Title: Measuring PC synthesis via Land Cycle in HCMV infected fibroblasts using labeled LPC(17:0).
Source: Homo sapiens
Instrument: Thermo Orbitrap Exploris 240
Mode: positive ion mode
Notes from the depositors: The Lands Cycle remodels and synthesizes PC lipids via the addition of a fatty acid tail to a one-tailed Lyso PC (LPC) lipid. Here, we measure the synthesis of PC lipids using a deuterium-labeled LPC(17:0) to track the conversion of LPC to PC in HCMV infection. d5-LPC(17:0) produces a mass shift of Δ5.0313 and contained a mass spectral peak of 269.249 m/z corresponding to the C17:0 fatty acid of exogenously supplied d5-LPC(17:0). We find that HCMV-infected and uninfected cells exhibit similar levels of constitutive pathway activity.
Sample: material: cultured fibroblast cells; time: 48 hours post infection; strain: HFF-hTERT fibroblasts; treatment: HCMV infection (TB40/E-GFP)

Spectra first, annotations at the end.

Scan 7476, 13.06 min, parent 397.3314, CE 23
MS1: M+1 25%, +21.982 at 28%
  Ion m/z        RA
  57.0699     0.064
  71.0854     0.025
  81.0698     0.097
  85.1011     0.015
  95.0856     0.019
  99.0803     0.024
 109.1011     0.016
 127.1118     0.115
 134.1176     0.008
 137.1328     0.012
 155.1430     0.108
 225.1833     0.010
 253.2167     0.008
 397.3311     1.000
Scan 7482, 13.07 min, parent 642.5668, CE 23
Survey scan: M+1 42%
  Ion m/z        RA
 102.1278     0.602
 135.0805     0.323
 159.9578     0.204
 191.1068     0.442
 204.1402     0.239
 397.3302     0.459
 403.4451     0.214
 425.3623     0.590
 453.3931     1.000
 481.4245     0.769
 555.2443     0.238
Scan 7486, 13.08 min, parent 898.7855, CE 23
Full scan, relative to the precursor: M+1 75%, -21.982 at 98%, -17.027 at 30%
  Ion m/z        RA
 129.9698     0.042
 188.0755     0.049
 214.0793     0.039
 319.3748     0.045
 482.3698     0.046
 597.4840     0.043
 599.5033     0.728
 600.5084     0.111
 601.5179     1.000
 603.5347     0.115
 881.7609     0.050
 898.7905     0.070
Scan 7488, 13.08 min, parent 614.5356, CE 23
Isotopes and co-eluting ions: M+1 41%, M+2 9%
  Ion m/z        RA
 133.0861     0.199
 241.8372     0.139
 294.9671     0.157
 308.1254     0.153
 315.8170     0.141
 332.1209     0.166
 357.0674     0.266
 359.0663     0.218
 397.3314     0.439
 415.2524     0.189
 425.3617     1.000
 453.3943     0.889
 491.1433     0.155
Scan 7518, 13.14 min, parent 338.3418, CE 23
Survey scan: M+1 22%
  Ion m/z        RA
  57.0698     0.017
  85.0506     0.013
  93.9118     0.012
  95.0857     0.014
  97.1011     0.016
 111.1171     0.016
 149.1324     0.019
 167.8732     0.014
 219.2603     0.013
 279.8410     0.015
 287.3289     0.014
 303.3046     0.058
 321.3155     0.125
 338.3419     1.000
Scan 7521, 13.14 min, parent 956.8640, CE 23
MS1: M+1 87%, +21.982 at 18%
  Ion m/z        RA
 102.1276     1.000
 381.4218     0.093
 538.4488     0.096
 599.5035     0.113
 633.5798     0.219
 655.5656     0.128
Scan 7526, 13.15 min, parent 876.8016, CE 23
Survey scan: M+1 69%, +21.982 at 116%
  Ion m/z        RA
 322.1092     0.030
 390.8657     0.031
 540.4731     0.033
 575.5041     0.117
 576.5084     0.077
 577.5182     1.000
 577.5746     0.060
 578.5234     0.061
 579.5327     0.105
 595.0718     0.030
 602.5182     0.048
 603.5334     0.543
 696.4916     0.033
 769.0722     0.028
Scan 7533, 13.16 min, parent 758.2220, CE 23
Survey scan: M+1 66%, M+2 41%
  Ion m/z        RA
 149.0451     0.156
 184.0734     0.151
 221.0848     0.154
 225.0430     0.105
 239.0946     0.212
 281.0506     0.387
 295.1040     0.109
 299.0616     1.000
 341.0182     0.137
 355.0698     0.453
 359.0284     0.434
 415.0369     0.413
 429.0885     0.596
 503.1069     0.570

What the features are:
7476 (397.3314): Composition C24H45O4+; not identified further. Likely class: Fatty Acyls.
Peaks: m/z 397.3311 C24H45O4+ (precursor); m/z 253.2167 C16H29O2+; m/z 155.1430 C10H19O+; m/z 137.1328 C10H17+; m/z 127.1118 C8H15O+; m/z 109.1011 C8H13+; m/z 99.0803 C6H11O+; m/z 95.0856 C7H11+; m/z 85.1011 C6H13+; m/z 81.0698 C6H9+; m/z 71.0854 C5H11+; m/z 57.0699 C4H9+
7482 (642.5668): Composition C38H76NO6+; not identified further. Likely class: Glycerolipids.
Peaks: m/z 481.4245 C30H57O4+; m/z 453.3931 C28H53O4+; m/z 425.3623 C26H49O4+; m/z 397.3302 C24H45O4+; m/z 191.1068 C12H15O2+; m/z 135.0805 C9H11O+
7486 (898.7855): triacylglycerol; TG 54:5; C57H100O6; [M+NH4]+.
Peaks: m/z 898.7905 C57H104NO6+ (precursor); m/z 881.7609 C57H101O6+ loss of NH3; m/z 603.5347 C39H71O4+; m/z 601.5179 C39H69O4+; m/z 599.5033 C39H67O4+
7488 (614.5356): C36H72NO6+; most likely C36H68O6 as [M+NH4]+. No structure assigned. Likely class: Glycerolipids.
Peaks: m/z 453.3943 C28H53O4+; m/z 425.3617 C26H49O4+; m/z 397.3314 C24H45O4+
7518 (338.3418): Composition C22H44NO+; not identified further.
Peaks: m/z 338.3419 C22H44NO+ (precursor); m/z 321.3155 C22H41O+ loss of NH3; m/z 303.3046 C22H39+ loss of H2O + NH3; m/z 149.1324 C11H17+; m/z 111.1171 C8H15+; m/z 97.1011 C7H13+; m/z 95.0857 C7H11+; m/z 57.0698 C4H9+
7521 (956.8640): Composition C61H114NO6+; not identified further. Likely class: Glycerolipids.
Peaks: m/z 655.5656 C43H75O4+; m/z 633.5798 C41H77O4+; m/z 599.5035 C39H67O4+
7526 (876.8016): triacylglycerol; TG 52:2; C55H102O6; [M+NH4]+.
Peaks: m/z 603.5334 C39H71O4+; m/z 577.5182 C37H69O4+; m/z 575.5041 C37H67O4+
7533 (758.2220): No annotation.
